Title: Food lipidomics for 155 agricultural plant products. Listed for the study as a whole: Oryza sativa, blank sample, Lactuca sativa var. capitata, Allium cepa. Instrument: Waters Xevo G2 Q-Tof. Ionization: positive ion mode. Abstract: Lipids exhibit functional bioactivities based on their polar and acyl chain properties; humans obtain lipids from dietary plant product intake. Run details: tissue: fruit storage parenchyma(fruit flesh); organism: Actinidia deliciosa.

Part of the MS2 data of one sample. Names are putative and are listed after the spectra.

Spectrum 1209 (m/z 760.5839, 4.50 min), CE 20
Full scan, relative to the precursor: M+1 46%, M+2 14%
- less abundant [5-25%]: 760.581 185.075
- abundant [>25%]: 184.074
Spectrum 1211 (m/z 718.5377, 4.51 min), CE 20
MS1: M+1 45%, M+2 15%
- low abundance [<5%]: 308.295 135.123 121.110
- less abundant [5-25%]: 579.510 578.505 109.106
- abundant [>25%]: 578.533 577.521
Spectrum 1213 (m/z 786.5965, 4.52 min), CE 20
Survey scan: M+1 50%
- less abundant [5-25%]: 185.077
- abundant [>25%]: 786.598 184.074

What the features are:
1209 (760.5839): Ion C42H83NO8P+, likely [M+H]+ of C42H82NO8P; structure open. Class: Glycerophospholipids. Confidence 0.98.
Assigned peaks: m/z 760.581 C42H83NO8P+ precursor; m/z 184.074 C5H15NO4P+
1211 (718.5377): Lipid: PE 34:1 (C39H76NO8P, [M+H]+).
Assigned peaks: m/z 579.510 C33H72O5P+; m/z 578.533 C33H73NO4P+; m/z 577.521 C37H69O4+
1213 (786.5965): Lipid: PC 36:2 (C44H84NO8P, [M+H]+). Sum composition; the individual chains are not resolved.
